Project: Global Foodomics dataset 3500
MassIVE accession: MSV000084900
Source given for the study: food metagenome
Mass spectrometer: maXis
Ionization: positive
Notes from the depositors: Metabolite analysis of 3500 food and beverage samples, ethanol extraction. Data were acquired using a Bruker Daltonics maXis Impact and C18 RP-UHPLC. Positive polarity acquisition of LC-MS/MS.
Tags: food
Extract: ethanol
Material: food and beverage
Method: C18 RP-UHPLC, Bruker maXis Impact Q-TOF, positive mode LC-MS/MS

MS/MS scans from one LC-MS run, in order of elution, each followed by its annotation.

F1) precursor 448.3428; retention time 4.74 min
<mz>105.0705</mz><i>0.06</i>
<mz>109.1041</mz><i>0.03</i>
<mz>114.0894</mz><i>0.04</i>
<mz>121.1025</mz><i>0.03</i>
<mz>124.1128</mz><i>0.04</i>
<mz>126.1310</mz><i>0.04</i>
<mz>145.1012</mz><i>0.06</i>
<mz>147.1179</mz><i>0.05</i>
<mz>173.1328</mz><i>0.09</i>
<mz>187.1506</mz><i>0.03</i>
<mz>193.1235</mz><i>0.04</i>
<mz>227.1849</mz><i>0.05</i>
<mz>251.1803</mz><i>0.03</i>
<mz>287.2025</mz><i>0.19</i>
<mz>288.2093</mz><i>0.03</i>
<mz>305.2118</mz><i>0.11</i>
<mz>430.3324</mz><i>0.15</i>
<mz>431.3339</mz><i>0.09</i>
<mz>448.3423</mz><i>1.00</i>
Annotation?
Composition C27H46NO4+; not identified further. Likely class: Steroids and steroid derivatives. Estimated probability 1.00.
Fragment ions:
- 448.3423: precursor
- 430.3324: C27H44NO3+ (loss of H2O)
- 305.2118: C19H29O3+
- 288.2093: C19H28O2+•
- 287.2025: C19H27O2+
- 193.1235: C12H17O2+
- 173.1328: C13H17+
- 147.1179: C11H15+
- 145.1012: C11H13+
- 124.1128: C8H14N+
- 121.1025: C9H13+
- 105.0705: C8H9+

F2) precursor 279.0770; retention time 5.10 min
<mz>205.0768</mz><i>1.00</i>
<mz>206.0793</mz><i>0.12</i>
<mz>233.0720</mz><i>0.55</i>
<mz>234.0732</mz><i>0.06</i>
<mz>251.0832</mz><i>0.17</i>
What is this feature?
Ion C16H11N2O3+, likely [M+H]+ of C16H10N2O3; structure open. Estimated probability 0.99.
Possible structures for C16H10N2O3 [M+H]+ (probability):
- 1-(furan-3-yl)-9H-pyrido[3,4-b]indole-3-carboxylic acid, O=C(O)c1cc2c([nH]c3ccccc32)c(-c2ccoc2)n1 17%
- Dehydroxymethylflazine, O=C(O)c1cc2c([nH]c3ccccc32)c(-c2ccco2)n1 15%
- none of these 68%
Fragment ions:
- 251.0832: C15H11N2O2+ (loss of CO)
- 233.0720: C15H9N2O+ (loss of CH2O2)
- 205.0768: C14H9N2+ (loss of C2H2O3)

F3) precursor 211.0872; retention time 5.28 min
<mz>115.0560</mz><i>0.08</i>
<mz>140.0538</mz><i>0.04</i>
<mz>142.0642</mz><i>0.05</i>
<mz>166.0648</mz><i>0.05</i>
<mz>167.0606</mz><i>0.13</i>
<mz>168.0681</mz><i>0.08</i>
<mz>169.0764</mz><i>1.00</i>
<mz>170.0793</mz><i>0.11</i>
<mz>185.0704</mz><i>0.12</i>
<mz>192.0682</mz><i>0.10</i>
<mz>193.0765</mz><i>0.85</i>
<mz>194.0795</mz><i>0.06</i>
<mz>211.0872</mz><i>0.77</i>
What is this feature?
[M+H]+ of 1-acetyl beta carboline (C13H10N2O); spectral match. CC(=O)c1nccc2c1[nH]c1ccccc12 Regioisomers cannot be ruled out by MS2.
Fragment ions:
- 211.0872: precursor
- 193.0765: C13H9N2+ (loss of H2O)
- 169.0764: C11H9N2+ (loss of C2H2O)
- 167.0606: C11H7N2+ (loss of C2H4O)
